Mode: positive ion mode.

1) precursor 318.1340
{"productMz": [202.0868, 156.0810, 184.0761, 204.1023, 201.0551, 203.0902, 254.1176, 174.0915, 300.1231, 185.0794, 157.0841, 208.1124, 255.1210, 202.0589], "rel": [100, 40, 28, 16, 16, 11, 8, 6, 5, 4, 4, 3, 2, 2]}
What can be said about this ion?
Ion C17H20NO5+, likely [M+H]+ of C17H19NO5; structure open. Likely class: Indoles and derivatives. (p = 0.99). Eluted at 3.8 min.
Candidates for C17H19NO5 [M+H]+, with the chance of each: 13% CCC1(CC(=O)O)OCCc2c1[nH]c1c(CC(=O)O)cccc21 (in silico) | 87% something else
Peak assignments: 156.0810 C11H10N+ | 174.0915 C11H12NO+ | 184.0761 C12H10NO+ | 201.0551 C12H9O3+ | 202.0868 C12H12NO2+ | 204.1023 C12H14NO2+ | 254.1176 C16H16NO2+ | 300.1231 C17H18NO4+

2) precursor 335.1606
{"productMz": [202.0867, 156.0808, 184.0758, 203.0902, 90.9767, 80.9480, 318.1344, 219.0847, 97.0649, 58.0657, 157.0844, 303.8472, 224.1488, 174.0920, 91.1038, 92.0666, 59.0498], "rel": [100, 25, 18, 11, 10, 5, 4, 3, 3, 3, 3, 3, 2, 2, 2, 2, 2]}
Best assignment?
Ion C17H23N2O5+, likely [M+H]+ of C17H22N2O5; structure open. (p = 0.92). Eluted at 3.8 min.
Peak assignments: 156.0808 C11H10N+ | 184.0758 C12H10NO+ | 202.0867 C12H12NO2+

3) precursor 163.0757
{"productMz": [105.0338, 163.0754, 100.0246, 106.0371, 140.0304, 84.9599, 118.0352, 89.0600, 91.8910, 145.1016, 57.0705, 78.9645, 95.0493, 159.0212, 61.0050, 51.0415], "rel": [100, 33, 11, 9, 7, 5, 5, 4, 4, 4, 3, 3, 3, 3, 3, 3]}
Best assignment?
Ion formula C10H11O2+; adduct and structure open. (p = 1.00). Eluted at 3.9 min.
Candidates for C10H10O2 [M+H]+, with the chance of each: 23% Benzoylacetone, CC(=O)CC(=O)c1ccccc1 | 10% Allyl benzoate, C=CCOC(=O)c1ccccc1 | 67% something else
Peak assignments: 105.0338 C7H5O+ | 163.0754 C10H11O2+ precursor

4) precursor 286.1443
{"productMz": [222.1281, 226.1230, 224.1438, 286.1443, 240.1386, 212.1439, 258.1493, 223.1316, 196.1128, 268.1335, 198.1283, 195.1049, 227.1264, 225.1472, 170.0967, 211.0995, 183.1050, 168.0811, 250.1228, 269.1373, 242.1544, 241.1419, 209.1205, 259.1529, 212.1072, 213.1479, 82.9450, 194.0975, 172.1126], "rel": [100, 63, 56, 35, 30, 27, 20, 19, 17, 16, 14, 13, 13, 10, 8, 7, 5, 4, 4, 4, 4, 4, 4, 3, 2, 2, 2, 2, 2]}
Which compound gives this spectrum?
Ion C17H20NO3+, likely [M+H]+ of C17H19NO3; structure open. Likely class: Indoles and derivatives. (p = 0.90). Eluted at 4.0 min.
Peak assignments: 168.0811 C12H10N+ | 170.0967 C12H12N+ | 195.1049 C14H13N+• | 196.1128 C14H14N+ | 198.1283 C14H16N+ | 212.1439 C15H18N+ | 222.1281 C16H16N+ | 224.1438 C16H18N+ | 226.1230 C15H16NO+ | 240.1386 C16H18NO+ | 242.1544 C16H20NO+ | 250.1228 C17H16NO+ | 258.1493 C16H20NO2+ | 268.1335 C17H18NO2+ | 286.1443 C17H20NO3+ precursor

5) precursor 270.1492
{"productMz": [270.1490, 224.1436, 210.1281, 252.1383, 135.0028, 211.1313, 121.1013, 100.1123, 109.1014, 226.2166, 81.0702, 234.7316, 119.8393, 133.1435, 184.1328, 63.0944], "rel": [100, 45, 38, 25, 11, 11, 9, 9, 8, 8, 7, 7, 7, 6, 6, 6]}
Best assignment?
Ion C17H20NO2+, likely [M+H]+ of C17H19NO2; structure open. (p = 0.96). Eluted at 4.0 min.
Peak assignments: 81.0702 C6H9+ | 100.1123 C6H14N+ | 109.1014 C8H13+ | 121.1013 C9H13+ | 210.1281 C15H16N+ | 224.1436 C16H18N+ | 252.1383 C17H18NO+ | 270.1490 C17H20NO2+ precursor

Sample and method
Organism or sample type: Homo sapiens
MS platform: Q Exactive
Study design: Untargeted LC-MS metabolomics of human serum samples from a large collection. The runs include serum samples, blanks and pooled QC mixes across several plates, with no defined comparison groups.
Sample: material: serum
Data set: U19 T1000 Serum Untargeted Metabolomics
Keywords: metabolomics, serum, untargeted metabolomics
